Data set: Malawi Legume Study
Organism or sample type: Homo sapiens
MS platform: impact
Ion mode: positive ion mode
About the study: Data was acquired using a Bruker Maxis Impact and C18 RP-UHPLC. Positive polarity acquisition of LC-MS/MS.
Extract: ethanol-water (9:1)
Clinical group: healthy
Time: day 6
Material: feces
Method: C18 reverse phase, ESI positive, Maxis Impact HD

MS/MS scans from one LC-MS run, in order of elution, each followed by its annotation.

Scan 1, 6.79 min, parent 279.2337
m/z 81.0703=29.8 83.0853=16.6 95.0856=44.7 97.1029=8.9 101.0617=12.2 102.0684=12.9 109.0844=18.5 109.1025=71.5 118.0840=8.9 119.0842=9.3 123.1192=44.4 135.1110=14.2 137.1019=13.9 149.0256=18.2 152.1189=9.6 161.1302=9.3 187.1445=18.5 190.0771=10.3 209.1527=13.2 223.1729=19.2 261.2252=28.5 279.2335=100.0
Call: Composition C18H31O2+; not identified further.
Annotated peaks: m/z 279.2335 C18H31O2+ precursor; m/z 261.2252 C18H29O+ (H2O lost); m/z 223.1729 C14H23O2+ (C4H8 lost); m/z 209.1527 C13H21O2+ (C5H10 lost); m/z 123.1192 C9H15+; m/z 109.1025 C8H13+; m/z 101.0617 C5H9O2+; m/z 97.1029 C7H13+; m/z 95.0856 C7H11+; m/z 83.0853 C6H11+; m/z 81.0703 C6H9+

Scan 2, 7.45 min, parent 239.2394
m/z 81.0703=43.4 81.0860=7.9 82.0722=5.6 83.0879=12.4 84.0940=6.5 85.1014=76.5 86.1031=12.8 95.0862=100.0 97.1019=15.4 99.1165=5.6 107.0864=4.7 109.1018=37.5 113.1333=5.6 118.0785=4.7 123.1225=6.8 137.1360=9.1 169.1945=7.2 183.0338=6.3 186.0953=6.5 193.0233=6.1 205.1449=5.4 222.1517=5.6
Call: Composition C16H31O+; not identified further. Class: Fatty Acyls.
Annotated peaks: m/z 169.1945 C12H25+ (C4H6O lost); m/z 113.1333 C8H17+; m/z 109.1018 C8H13+; m/z 107.0864 C8H11+; m/z 99.1165 C7H15+; m/z 97.1019 C7H13+; m/z 95.0862 C7H11+; m/z 85.1014 C6H13+; m/z 83.0879 C6H11+; m/z 81.0703 C6H9+

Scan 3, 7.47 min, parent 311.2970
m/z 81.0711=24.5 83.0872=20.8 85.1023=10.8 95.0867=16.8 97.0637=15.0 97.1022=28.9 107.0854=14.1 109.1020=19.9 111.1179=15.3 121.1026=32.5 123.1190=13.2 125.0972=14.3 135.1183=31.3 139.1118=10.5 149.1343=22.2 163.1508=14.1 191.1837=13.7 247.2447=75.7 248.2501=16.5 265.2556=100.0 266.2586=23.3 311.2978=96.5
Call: Ion C20H39O2+, likely [M+H]+ of C20H38O2; structure open. Class: Fatty Acyls.
Annotated peaks: m/z 311.2978 C20H39O2+ precursor; m/z 265.2556 C18H33O+ (C2H6O lost); m/z 247.2447 C18H31+ (C2H8O2 lost); m/z 163.1508 C12H19+; m/z 149.1343 C11H17+; m/z 139.1118 C9H15O+; m/z 135.1183 C10H15+; m/z 125.0972 C8H13O+; m/z 123.1190 C9H15+; m/z 121.1026 C9H13+; m/z 111.1179 C8H15+; m/z 109.1020 C8H13+; m/z 107.0854 C8H11+; m/z 97.1022 C7H13+; m/z 97.0637 C6H9O+; m/z 95.0867 C7H11+; m/z 85.1023 C6H13+; m/z 83.0872 C6H11+; m/z 81.0711 C6H9+

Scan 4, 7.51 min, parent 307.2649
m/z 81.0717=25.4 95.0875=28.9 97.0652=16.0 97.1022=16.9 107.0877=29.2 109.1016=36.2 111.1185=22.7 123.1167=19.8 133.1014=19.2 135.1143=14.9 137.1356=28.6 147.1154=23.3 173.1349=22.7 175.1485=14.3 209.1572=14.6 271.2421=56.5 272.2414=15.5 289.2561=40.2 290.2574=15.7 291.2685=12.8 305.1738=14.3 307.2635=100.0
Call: Composition C20H35O2+; not identified further.
Annotated peaks: m/z 307.2635 C20H35O2+ precursor; m/z 289.2561 C20H33O+ (H2O lost); m/z 271.2421 C20H31+ (2 H2O lost); m/z 209.1572 C13H21O2+ (C7H14 lost); m/z 175.1485 C13H19+; m/z 133.1014 C10H13+; m/z 123.1167 C9H15+; m/z 111.1185 C8H15+; m/z 109.1016 C8H13+; m/z 107.0877 C8H11+; m/z 97.1022 C7H13+; m/z 97.0652 C6H9O+; m/z 95.0875 C7H11+; m/z 81.0717 C6H9+

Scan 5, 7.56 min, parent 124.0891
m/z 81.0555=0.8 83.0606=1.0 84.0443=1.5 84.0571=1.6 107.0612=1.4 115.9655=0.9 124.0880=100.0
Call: Composition C6H10N3+; not identified further.
Annotated peaks: m/z 124.0880 C6H10N3+ precursor; m/z 107.0612 C6H7N2+ (NH3 lost); m/z 84.0571 C3H6N3+ (C3H4 lost); m/z 83.0606 C4H7N2+ (C2H3N lost)

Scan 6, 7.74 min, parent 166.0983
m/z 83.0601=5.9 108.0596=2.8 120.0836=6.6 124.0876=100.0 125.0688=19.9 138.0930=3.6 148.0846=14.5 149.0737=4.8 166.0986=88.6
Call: Ion C8H12N3O+, likely [M+H]+ of C8H11N3O; structure open. Class: Organonitrogen compounds.
Structure candidates for C8H11N3O [M+H]+, most likely first: N-(4,6-dimethylpyrimidin-2-yl)acetamide, CC(=O)Nc1nc(C)cc(C)n1 (0.05); N-(2,5-dimethylpyrimidin-4-yl)acetamide, CC(=O)Nc1nc(C)ncc1C (in silico) (0.05); none of these (0.90)
Annotated peaks: m/z 166.0986 C8H12N3O+ precursor; m/z 149.0737 C8H9N2O+ (NH3 lost); m/z 124.0876 C6H10N3+ (C2H2O lost); m/z 83.0601 C4H7N2+ (C4H5NO lost)

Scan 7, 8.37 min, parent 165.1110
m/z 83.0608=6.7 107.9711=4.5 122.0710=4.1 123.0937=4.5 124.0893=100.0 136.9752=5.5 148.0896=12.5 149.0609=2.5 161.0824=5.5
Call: Ion C8H13N4+, likely [M+H]+ of C8H12N4; structure open.
Structure candidates for C8H12N4 [M+H]+, most likely first: N'-(4,6-dimethylpyrimidin-2-yl)ethanimidamide, CC(N)=Nc1nc(C)cc(C)n1 (0.40); N'-(2,6-dimethylpyrimidin-4-yl)ethanimidamide, CC(N)=Nc1cc(C)nc(C)n1 (0.03); none of these (0.57)
Annotated peaks: m/z 148.0896 C8H10N3+ (NH3 lost); m/z 124.0893 C6H10N3+ (C2H3N lost); m/z 123.0937 C7H11N2+ (CH2N2 lost); m/z 122.0710 C6H8N3+ (C2H5N lost); m/z 83.0608 C4H7N2+ (C4H6N2 lost)

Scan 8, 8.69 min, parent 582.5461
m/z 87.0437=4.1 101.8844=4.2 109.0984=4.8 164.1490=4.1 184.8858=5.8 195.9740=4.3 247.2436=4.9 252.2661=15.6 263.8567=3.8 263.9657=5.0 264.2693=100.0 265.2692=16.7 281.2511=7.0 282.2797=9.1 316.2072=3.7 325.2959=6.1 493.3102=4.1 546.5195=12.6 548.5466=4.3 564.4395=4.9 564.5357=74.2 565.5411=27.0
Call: Ion C36H72NO4+, likely [M+H]+ of C36H71NO4; structure open. Class: Sphingolipids.
Annotated peaks: m/z 564.5357 C36H70NO3+ (H2O lost); m/z 282.2797 C18H36NO+; m/z 281.2511 C18H33O2+; m/z 264.2693 C18H34N+; m/z 247.2436 C18H31+; m/z 87.0437 C4H7O2+

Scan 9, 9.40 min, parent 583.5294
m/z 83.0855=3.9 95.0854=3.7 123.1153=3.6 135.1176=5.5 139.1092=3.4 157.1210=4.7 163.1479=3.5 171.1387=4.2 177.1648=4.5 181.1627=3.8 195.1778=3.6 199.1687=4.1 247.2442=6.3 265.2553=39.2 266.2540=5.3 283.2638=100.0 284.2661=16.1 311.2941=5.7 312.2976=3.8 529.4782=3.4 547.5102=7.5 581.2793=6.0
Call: Ion C36H71O5+, likely [M+H]+ of C36H70O5; structure open. Class: Fatty Acyls.
Structure candidates for C36H70O5 [M+H]+, most likely first: 12-(12-hydroxyoctadecanoyloxy)octadecanoic acid, CCCCCCC(O)CCCCCCCCCCC(=O)OC(CCCCCC)CCCCCCCCCCC(=O)O (0.13); 12-(7-hydroxyoctadecanoyloxy)octadecanoic acid, CCCCCCCCCCCC(O)CCCCCC(=O)OC(CCCCCC)CCCCCCCCCCC(=O)O (0.06); none of these (0.81)
Annotated peaks: m/z 547.5102 C36H67O3+ (2 H2O lost); m/z 311.2941 C20H39O2+; m/z 283.2638 C18H35O2+; m/z 265.2553 C18H33O+; m/z 247.2442 C18H31+; m/z 199.1687 C12H23O2+; m/z 177.1648 C13H21+; m/z 171.1387 C10H19O2+; m/z 135.1176 C10H15+

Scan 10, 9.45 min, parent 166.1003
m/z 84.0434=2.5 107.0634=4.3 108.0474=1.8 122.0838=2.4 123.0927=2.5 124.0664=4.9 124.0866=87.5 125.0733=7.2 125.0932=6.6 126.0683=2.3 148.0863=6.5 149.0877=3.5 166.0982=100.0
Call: Ion C8H12N3O+, likely [M+H]+ of C8H11N3O; structure open. Class: Organonitrogen compounds.
Structure candidates for C8H11N3O [M+H]+, most likely first: N-(4,6-dimethylpyrimidin-2-yl)acetamide, CC(=O)Nc1nc(C)cc(C)n1 (0.05); N-(2,5-dimethylpyrimidin-4-yl)acetamide, CC(=O)Nc1nc(C)ncc1C (in silico) (0.05); none of these (0.90)
Annotated peaks: m/z 166.0982 C8H12N3O+ precursor; m/z 148.0863 C8H10N3+ (H2O lost); m/z 125.0733 C6H9N2O+ (C2H3N lost); m/z 124.0866 C6H10N3+ (C2H2O lost)

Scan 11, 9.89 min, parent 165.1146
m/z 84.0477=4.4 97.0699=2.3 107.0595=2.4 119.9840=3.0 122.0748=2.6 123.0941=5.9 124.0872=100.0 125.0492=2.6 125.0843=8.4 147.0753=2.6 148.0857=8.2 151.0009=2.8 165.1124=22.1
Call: Composition C8H13N4+; not identified further.
Annotated peaks: m/z 125.0843 C5H9N4+ (C3H4 lost); m/z 124.0872 C6H10N3+ (C2H3N lost); m/z 123.0941 C7H11N2+ (CH2N2 lost)
